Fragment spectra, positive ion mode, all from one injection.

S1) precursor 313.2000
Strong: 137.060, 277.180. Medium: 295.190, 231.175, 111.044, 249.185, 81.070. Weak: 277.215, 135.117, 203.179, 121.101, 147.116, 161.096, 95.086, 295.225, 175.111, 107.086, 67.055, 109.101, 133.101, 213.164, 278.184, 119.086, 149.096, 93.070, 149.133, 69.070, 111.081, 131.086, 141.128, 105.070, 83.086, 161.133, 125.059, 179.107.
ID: Ion C17H29O5+, likely [M+H]+ of C17H28O5; structure open. Eluted at 5.0 min.
Peak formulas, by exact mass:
- 295.190 = C17H27O4+ (H2O lost)
- 277.180 = C17H25O3+ (2 H2O lost)
- 249.185 = C16H25O2+ (CH2O2 + H2O lost)
- 231.175 = C16H23O+ (CH6O4 lost)
- 213.164 = C16H21+ (CH8O5 lost)
- 203.179 = C15H23+ (C2H6O5 lost)
- 161.096 = C11H13O+ (C6H16O4 lost)
- 149.133 = C11H17+ (C6H12O5 lost)
- 149.096 = C10H13O+ (C7H16O4 lost)
- 147.116 = C11H15+ (C6H14O5 lost)
- 141.128 = C9H17O+ (C8H12O4 lost)
- 137.060 = C8H9O2+ (C9H20O3 lost)
- 135.117 = C10H15+ (C7H14O5 lost)
- 133.101 = C10H13+ (C7H16O5 lost)
- 131.086 = C10H11+ (C7H18O5 lost)
- 121.101 = C9H13+ (C8H16O5 lost)
- 119.086 = C9H11+ (C8H18O5 lost)
- 111.081 = C7H11O+
- 111.044 = C6H7O2+
- 109.101 = C8H13+
- 107.086 = C8H11+
- 105.070 = C8H9+
- 95.086 = C7H11+
- 93.070 = C7H9+
- 83.086 = C6H11+
- 81.070 = C6H9+
- 69.070 = C5H9+
- 67.055 = C5H7+
Ranked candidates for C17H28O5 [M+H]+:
- 11-(2-hydroxy-3,4-dimethyl-5-oxofuran-2-yl)undecanoic acid, CC1=C(C)C(O)(CCCCCCCCCCC(=O)O)OC1=O, p=0.46
- something else, p=0.54

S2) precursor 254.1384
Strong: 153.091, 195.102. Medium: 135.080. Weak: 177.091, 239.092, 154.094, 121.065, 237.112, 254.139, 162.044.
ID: Ion formula C13H20NO4+; adduct and structure open. Likely class: Phenol esters. Eluted at 5.0 min.
Peak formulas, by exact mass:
- 254.139 = precursor
- 237.112 = C13H17O4+ (NH3 lost)
- 195.102 = C11H15O3+ (C2H5NO lost)
- 177.091 = C11H13O2+ (C2H7NO2 lost)
- 153.091 = C9H13O2+ (C4H7NO2 lost)
- 135.080 = C9H11O+ (C4H9NO3 lost)
- 121.065 = C8H9O+ (C5H11NO3 lost)

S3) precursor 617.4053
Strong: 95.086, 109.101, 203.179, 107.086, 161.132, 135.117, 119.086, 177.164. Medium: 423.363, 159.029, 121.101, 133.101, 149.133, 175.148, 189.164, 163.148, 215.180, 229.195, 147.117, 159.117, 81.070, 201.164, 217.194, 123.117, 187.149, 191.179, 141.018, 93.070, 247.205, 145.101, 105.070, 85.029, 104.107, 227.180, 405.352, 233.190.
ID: Ion formula C36H57O8+; adduct and structure open. Eluted at 5.0 min.
Peak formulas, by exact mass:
- 423.363 = C30H47O+ (C6H10O7 lost)
- 405.352 = C30H45+
- 247.205 = C17H27O+
- 233.190 = C16H25O+
- 229.195 = C17H25+
- 227.180 = C17H23+
- 217.194 = C16H25+
- 215.180 = C16H23+
- 203.179 = C15H23+
- 201.164 = C15H21+
- 191.179 = C14H23+
- 189.164 = C14H21+
- 187.149 = C14H19+
- 177.164 = C13H21+
- 175.148 = C13H19+
- 163.148 = C12H19+
- 161.132 = C12H17+
- 159.117 = C12H15+
- 159.029 = C6H7O5+
- 149.133 = C11H17+
- 147.117 = C11H15+
- 145.101 = C11H13+
- 141.018 = C6H5O4+
- 135.117 = C10H15+
- 133.101 = C10H13+
- 123.117 = C9H15+
- 121.101 = C9H13+
- 119.086 = C9H11+
- 109.101 = C8H13+
- 107.086 = C8H11+
- 105.070 = C8H9+
- 95.086 = C7H11+
- 93.070 = C7H9+
- 85.029 = C4H5O2+
- 81.070 = C6H9+
Ranked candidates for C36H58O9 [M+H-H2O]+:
- soyasapogenol B 3-O-beta-glucuronide, CC1(C)CC(O)C2(C)CCC3(C)C(=CCC4C5(C)CCC(OC6OC(C(=O)O)C(O)C(O)C6O)C(C)(CO)C5CCC43C)C2C1, p=0.22
- something else, p=0.78

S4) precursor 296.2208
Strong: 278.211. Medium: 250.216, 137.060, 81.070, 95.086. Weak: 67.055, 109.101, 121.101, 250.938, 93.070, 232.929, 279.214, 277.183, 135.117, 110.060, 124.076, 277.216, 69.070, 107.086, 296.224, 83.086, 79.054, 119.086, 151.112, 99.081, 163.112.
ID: Ion C17H30NO3+, likely [M+H]+ of C17H29NO3; structure open. Eluted at 5.1 min.
Peak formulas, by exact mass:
- 296.224 = precursor
- 278.211 = C17H28NO2+ (H2O lost)
- 250.216 = C16H28NO+ (CH2O2 lost)
- 137.060 = C8H9O2+ (C9H21NO lost)
- 135.117 = C10H15+ (C7H15NO3 lost)
- 124.076 = C7H10NO+ (C10H20O2 lost)
- 121.101 = C9H13+ (C8H17NO3 lost)
- 110.060 = C6H8NO+ (C11H22O2 lost)
- 109.101 = C8H13+ (C9H17NO3 lost)
- 107.086 = C8H11+ (C9H19NO3 lost)
- 95.086 = C7H11+
- 93.070 = C7H9+
- 81.070 = C6H9+
- 69.070 = C5H9+
- 67.055 = C5H7+

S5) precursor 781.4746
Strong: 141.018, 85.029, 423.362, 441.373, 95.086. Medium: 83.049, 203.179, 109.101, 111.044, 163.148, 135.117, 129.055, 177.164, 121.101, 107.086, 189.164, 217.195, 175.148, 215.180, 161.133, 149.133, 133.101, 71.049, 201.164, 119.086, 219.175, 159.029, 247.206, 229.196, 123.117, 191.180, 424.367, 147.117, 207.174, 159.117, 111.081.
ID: Ion C42H69O13+, likely [M+H]+ of C42H68O13; structure open. Eluted at 5.1 min.
Peak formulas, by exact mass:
- 441.373 = C30H49O2+
- 423.362 = C30H47O+
- 247.206 = C17H27O+
- 229.196 = C17H25+
- 219.175 = C15H23O+
- 217.195 = C16H25+
- 215.180 = C16H23+
- 207.174 = C14H23O+
- 203.179 = C15H23+
- 201.164 = C15H21+
- 191.180 = C14H23+
- 189.164 = C14H21+
- 177.164 = C13H21+
- 175.148 = C13H19+
- 163.148 = C12H19+
- 161.133 = C12H17+
- 159.117 = C12H15+
- 159.029 = C6H7O5+
- 149.133 = C11H17+
- 147.117 = C11H15+
- 141.018 = C6H5O4+
- 135.117 = C10H15+
- 133.101 = C10H13+
- 129.055 = C6H9O3+
- 123.117 = C9H15+
- 121.101 = C9H13+
- 119.086 = C9H11+
- 111.081 = C7H11O+
- 111.044 = C6H7O2+
- 109.101 = C8H13+
- 107.086 = C8H11+
- 95.086 = C7H11+
- 85.029 = C4H5O2+
- 83.049 = C5H7O+
- 71.049 = C4H7O+

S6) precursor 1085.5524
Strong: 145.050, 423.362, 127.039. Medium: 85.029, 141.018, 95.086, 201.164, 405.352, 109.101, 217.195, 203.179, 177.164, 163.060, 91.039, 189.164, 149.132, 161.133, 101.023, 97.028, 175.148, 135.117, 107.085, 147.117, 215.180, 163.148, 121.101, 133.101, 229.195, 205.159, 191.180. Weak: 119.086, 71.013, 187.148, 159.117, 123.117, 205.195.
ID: Ion formula C54H85O22+; adduct and structure open. Eluted at 5.2 min.
Peak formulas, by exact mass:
- 423.362 = C30H47O+
- 405.352 = C30H45+
- 229.195 = C17H25+
- 217.195 = C16H25+
- 215.180 = C16H23+
- 205.195 = C15H25+
- 205.159 = C14H21O+
- 203.179 = C15H23+
- 201.164 = C15H21+
- 191.180 = C14H23+
- 189.164 = C14H21+
- 187.148 = C14H19+
- 177.164 = C13H21+
- 175.148 = C13H19+
- 163.148 = C12H19+
- 163.060 = C6H11O5+
- 161.133 = C12H17+
- 159.117 = C12H15+
- 149.132 = C11H17+
- 147.117 = C11H15+
- 145.050 = C6H9O4+
- 141.018 = C6H5O4+
- 135.117 = C10H15+
- 133.101 = C10H13+
- 127.039 = C6H7O3+
- 123.117 = C9H15+
- 121.101 = C9H13+
- 119.086 = C9H11+
- 109.101 = C8H13+
- 107.085 = C8H11+
- 101.023 = C4H5O3+
- 97.028 = C5H5O2+
- 95.086 = C7H11+
- 91.039 = C3H7O3+
- 85.029 = C4H5O2+
- 71.013 = C3H3O2+

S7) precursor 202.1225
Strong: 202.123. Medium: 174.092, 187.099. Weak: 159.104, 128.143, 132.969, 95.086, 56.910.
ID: Ion formula C13H16NO+; adduct and structure open. Eluted at 5.2 min.
Peak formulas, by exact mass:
- 202.123 = precursor
- 187.099 = C12H13NO+•
- 174.092 = C11H12NO+ (C2H4 lost)
- 159.104 = C11H13N+•
- 95.086 = C7H11+ (C6H5NO lost)

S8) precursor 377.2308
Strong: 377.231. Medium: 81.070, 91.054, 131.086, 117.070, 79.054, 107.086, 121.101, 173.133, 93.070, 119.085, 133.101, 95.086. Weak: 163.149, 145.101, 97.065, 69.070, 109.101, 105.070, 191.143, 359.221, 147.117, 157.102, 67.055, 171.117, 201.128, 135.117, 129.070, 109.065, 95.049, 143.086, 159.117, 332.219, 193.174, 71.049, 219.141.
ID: Ion formula C22H33O5+; adduct and structure open. Eluted at 5.2 min.
Peak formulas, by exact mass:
- 377.231 = precursor
- 359.221 = C22H31O4+ (H2O lost)
- 201.128 = C14H17O+ (C8H16O4 lost)
- 191.143 = C13H19O+ (C9H14O4 lost)
- 173.133 = C13H17+
- 171.117 = C13H15+
- 163.149 = C12H19+
- 159.117 = C12H15+
- 157.102 = C12H13+
- 147.117 = C11H15+
- 145.101 = C11H13+
- 143.086 = C11H11+
- 135.117 = C10H15+
- 133.101 = C10H13+
- 131.086 = C10H11+
- 129.070 = C10H9+
- 121.101 = C9H13+
- 119.085 = C9H11+
- 117.070 = C9H9+
- 109.101 = C8H13+
- 109.065 = C7H9O+
- 107.086 = C8H11+
- 105.070 = C8H9+
- 97.065 = C6H9O+
- 95.086 = C7H11+
- 95.049 = C6H7O+
- 93.070 = C7H9+
- 91.054 = C7H7+
- 81.070 = C6H9+
- 79.054 = C6H7+
- 71.049 = C4H7O+
- 69.070 = C5H9+
- 67.055 = C5H7+
